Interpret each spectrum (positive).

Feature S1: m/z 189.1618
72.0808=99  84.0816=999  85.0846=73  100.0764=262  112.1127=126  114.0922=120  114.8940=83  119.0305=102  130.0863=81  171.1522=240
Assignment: The ion is C9H21N2O2+. Class: Carboxylic acids and derivatives. (p = 1.00). Elutes at 14 s.

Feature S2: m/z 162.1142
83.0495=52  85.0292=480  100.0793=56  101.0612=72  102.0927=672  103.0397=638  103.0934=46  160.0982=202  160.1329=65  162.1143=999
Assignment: The ion is C7H16NO3+. (p = 1.00). Elutes at 16 s.

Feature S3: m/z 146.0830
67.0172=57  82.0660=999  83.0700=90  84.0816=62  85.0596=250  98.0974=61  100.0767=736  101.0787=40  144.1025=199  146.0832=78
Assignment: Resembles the [M+H]+ spectrum of threonine (CC(O)C(N)C(=O)O, m/z 120.0655); the precursor differs by +C2H2. That gives C6H11NO3 ([M+H]+). The link is tentative. Elutes at 17 s.

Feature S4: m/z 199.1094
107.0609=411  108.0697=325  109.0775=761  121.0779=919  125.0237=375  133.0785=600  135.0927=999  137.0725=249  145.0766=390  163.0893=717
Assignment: Ion C9H15N2O3+, likely [M+H]+ of C9H14N2O3; structure open. Class: Diazines. (p = 0.96). Elutes at 30 s.
Structure candidates for C9H14N2O3 [M+H]+, most likely first: 2-Methyl-3-(2',3',4'-trihydroxybutyl)pyrazine, Cc1nccnc1CC(O)C(O)CO 0.36; 4-(6-methylpyrazin-2-yl)butane-1,2,3-triol, Cc1cncc(CC(O)C(O)CO)n1 0.17; something else 0.47

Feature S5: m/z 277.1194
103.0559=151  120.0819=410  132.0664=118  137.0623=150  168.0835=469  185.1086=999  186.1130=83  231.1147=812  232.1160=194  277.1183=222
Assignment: Ion C14H17N2O4+, likely [M+H]+ of C14H16N2O4; structure open. Class: Carboxylic acids and derivatives. (p = 0.95). Elutes at 49 s.
Structure candidates for C14H16N2O4 [M+H]+, most likely first: N#CCCC(NC(Cc1ccccc1)C(=O)O)C(=O)O (in silico) 0.16; something else 0.84

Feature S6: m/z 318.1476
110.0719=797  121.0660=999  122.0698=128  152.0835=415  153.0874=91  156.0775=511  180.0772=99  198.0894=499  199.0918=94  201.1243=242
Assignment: Ion C16H20N3O4+, likely [M+H]+ of C16H19N3O4; structure open. Class: Carboxylic acids and derivatives. (p = 0.93). Elutes at 52 s.

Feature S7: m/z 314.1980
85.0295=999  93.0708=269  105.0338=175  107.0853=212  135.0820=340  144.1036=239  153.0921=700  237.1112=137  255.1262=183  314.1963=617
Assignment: Lipid: CAR 9:2;O (C16H27NO5, [M+H]+). Elutes at 132 s.

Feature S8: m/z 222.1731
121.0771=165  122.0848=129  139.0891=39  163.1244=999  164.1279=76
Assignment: Ion C11H20N5+, likely [M+H]+ of C11H19N5; structure open. Class: Diazines. (p = 0.99). Elutes at 133 s.

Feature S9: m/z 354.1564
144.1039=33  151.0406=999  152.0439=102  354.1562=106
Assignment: The ion is C17H24NO7+. (p = 0.98). Elutes at 135 s.

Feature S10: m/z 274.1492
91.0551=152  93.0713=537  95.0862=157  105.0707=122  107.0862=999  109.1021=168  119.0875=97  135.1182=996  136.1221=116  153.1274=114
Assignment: The ion is C13H24NO3S+. (p = 0.99). Elutes at 136 s.

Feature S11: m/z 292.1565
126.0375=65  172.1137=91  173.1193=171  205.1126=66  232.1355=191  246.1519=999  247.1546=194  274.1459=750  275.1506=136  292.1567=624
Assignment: Ion C16H22NO4+, likely [M+H]+ of C16H21NO4; structure open. (p = 0.81). Elutes at 148 s.
Structure candidates for C16H21NO4 [M+H]+, most likely first: O=C1CC2CC3C(=O)C4(O)N5CCCC13C4(C2)C(O)CC5 0.21; O=C1C=C2C(O)(CCCN3CCC4=CCC(O)CC423)CO1 0.04; something else 0.75

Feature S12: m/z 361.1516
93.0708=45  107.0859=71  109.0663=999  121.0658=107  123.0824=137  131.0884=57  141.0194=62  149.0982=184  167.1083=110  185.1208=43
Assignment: Ion C16H25O9+, likely [M+H]+ of C16H24O9; structure open. (p = 0.95). Elutes at 149 s.

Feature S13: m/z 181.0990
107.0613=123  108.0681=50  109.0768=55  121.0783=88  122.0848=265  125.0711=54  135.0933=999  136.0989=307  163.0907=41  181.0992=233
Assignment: The ion is C9H13N2O2+. (p = 0.99). Elutes at 150 s.

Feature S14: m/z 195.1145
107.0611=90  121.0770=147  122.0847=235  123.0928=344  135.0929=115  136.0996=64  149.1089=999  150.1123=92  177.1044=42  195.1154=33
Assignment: Ion C10H15N2O2+, likely [M+H]+ of C10H14N2O2; structure open. Class: Diazines. (p = 0.96). Elutes at 169 s.
Structure candidates for C10H14N2O2 [M+H]+, most likely first: 4-(5,6-dimethylpyrazin-2-yl)butanoic acid, Cc1ncc(CCCC(=O)O)nc1C 0.10; Cc1cnc(C)c(CCCC(=O)O)n1 (in silico) 0.07; Cc1cnc(CCCC(=O)O)c(C)n1 (in silico) 0.04; something else 0.79

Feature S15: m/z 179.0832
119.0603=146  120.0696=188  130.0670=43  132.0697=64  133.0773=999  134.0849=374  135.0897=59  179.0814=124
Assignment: The ion is C9H11N2O2+. (p = 0.99). Elutes at 177 s.

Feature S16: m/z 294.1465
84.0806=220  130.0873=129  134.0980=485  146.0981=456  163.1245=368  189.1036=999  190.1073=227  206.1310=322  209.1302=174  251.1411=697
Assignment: Ion C14H20N3O4+, likely [M+H]+ of C14H19N3O4; structure open. Class: Carboxylic acids and derivatives. (p = 0.90). Elutes at 181 s.

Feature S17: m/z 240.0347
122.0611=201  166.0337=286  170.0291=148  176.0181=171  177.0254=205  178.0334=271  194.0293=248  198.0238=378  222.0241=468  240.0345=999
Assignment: Ion C10H10NO4S+, likely [M+H]+ of C10H9NO4S; structure open. Class: Benzothiazines. (p = 0.93). Elutes at 182 s.
Structure candidates for C10H9NO4S [M+H]+, most likely first: O=C(O)Cc1cc(O)c2c(c1)SCC(=O)N2 (in silico) 0.12; something else 0.88

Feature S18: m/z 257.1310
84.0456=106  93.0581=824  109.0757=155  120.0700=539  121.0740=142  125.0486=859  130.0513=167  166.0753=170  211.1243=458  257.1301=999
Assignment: The ion is C15H17N2O2+. Class: Carboxylic acids and derivatives. (p = 0.99). Elutes at 183 s.

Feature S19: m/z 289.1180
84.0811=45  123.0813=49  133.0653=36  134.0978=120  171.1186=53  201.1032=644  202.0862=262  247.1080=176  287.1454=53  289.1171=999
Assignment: Ion C13H18N2NaO4+, likely [M+Na]+ of C13H18N2O4; structure open. Class: Carboxylic acids and derivatives. (p = 0.92). Elutes at 200 s.

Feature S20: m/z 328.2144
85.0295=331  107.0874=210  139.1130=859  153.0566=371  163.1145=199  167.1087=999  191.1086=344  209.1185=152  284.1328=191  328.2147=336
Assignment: The ion is C17H30NO5+. Class: Fatty Acyls. (p = 0.96). Elutes at 201 s.

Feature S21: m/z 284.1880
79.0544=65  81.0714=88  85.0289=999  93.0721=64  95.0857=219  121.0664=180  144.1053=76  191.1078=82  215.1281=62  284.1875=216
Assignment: The ion is C15H26NO4+. Class: Fatty Acyls. (p = 1.00). Elutes at 203 s.

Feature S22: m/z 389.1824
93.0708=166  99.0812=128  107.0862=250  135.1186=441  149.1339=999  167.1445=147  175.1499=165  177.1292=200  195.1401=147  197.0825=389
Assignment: The ion is C18H29O9+. (p = 0.91). Elutes at 218 s.

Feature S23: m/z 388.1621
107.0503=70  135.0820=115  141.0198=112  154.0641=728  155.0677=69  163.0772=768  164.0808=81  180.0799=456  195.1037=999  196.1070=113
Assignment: Ion C17H26NO9+, likely [M+NH4]+ of C17H22O9; structure open. Class: Organooxygen compounds. (p = 0.99). Elutes at 226 s.
Structure candidates for C17H22O9 [M+NH4]+, most likely first: C=CCc1cc(OC)c(OC2OC(C(=O)O)C(O)C(O)C2O)c(OC)c1 (in silico) 0.16; C=CCc1cc(OC)c(OC)c(OC2OC(C(=O)O)C(O)C(O)C2O)c1 (in silico) 0.04; something else 0.80

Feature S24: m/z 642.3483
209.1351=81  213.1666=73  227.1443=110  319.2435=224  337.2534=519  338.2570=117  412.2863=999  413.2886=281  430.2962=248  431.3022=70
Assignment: The ion is C32H52NO12+. Class: Steroids and steroid derivatives. (p = 0.99). Elutes at 230 s.

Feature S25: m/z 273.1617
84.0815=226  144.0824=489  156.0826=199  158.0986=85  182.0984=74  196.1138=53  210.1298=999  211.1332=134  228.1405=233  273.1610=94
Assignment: Ion C16H21N2O2+; neutral C16H20N2O2, RDBE 8; structure open. Elutes at 237 s.

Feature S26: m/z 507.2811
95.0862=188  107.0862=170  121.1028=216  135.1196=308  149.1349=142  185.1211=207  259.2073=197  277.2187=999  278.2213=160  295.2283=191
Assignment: Ion C24H43O11+, likely [M+H]+ of C24H42O11; structure open. (p = 0.95). Elutes at 242 s.

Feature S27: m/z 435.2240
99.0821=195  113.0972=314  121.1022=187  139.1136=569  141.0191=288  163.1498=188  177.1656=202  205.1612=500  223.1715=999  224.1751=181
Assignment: Ion C20H35O10+, likely [M+H]+ of C20H34O10; structure open. Class: Fatty Acyls. (p = 0.90). Elutes at 243 s.

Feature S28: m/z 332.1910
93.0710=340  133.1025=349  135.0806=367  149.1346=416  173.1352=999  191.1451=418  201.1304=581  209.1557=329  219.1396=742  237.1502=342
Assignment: The ion is C16H30NO4S+. (p = 0.90). Elutes at 245 s.

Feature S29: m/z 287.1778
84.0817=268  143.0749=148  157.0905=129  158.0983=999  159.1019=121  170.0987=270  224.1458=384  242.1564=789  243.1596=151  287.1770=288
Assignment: The ion is C17H23N2O2+. Class: Carboxylic acids and derivatives. (p = 0.99). Elutes at 255 s.

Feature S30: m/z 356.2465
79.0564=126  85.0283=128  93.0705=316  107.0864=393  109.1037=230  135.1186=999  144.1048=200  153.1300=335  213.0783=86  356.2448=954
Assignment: The ion is C19H34NO5+. (p = 0.99). Elutes at 260 s.

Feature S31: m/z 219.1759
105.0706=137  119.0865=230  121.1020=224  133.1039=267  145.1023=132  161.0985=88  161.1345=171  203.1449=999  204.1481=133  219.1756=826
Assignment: The ion is C15H23O+. (p = 1.00). Elutes at 263 s.

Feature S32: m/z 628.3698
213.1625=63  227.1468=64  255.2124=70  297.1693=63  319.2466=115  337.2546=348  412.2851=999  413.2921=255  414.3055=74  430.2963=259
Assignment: The ion is C32H54NO11+. Class: Steroids and steroid derivatives. (p = 0.99). Elutes at 269 s.

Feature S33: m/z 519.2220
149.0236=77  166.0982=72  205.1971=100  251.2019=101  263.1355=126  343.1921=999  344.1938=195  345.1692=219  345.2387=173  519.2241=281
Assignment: The ion is C25H36NaO10+. (p = 0.92). Elutes at 282 s.
Structure candidates for C25H36O10 [M+Na]+, most likely first: Atractyligenin 2-glucuronide, C=C1C2CCC3C4(C)CC(OC5OC(C(=O)O)C(O)C(O)C5O)CC(C(=O)O)C4CCC3(C2)C1O 0.07; alpha-CMBHC glucuronide, Cc1c(C)c2c(c(C)c1OC1OC(C(=O)O)C(O)C(O)C1O)CCC(C)(CCCC(C)C(=O)O)O2 0.05; something else 0.88

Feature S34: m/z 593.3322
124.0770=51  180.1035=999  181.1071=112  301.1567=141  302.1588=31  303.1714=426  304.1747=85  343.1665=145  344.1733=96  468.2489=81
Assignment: Ion C33H45N4O6+, likely [M+H]+ of C33H44N4O6; structure open. Class: Tetrapyrroles and derivatives. (p = 0.99). Elutes at 323 s.
Structure candidates for C33H44N4O6 [M+H]+, most likely first: Urobilinogen, CCC1=C(C)C(Cc2[nH]c(Cc3[nH]c(CC4NC(=O)C(C)=C4CC)c(C)c3CCC(=O)O)c(CCC(=O)O)c2C)NC1=O 0.47; CCC1=C(C)C(Cc2[nH]c(Cc3[nH]c(CC4NC(=O)C(CC)=C4C)c(C)c3CCC(=O)O)c(CCC(=O)O)c2C)NC1=O 0.14; something else 0.39

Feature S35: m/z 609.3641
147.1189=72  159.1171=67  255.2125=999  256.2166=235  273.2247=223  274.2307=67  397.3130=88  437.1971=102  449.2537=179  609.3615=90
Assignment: Ion C33H53O10+, likely [M+H]+ of C33H52O10; structure open. Class: Steroids and steroid derivatives. (p = 0.96). Elutes at 349 s.

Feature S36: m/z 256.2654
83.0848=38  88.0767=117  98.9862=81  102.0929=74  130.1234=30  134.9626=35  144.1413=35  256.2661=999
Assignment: Ion C16H34NO+, likely [M+H]+ of C16H33NO; structure open. (p = 0.98). Elutes at 469 s.
Structure candidates for C16H33NO [M+H]+, most likely first: Palmitamide, CCCCCCCCCCCCCCCC(N)=O 0.30; something else 0.70

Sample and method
Species: Homo sapiens
Acquired on: maXis
Preparation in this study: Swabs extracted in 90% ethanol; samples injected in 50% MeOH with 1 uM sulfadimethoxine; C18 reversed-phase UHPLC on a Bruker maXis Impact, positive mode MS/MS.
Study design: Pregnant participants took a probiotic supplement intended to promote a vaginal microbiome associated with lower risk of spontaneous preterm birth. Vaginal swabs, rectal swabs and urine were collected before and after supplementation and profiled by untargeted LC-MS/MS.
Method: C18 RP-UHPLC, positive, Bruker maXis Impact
Treatment: before probiotic supplement
Clinical group: pregnant
Material: urine
Title: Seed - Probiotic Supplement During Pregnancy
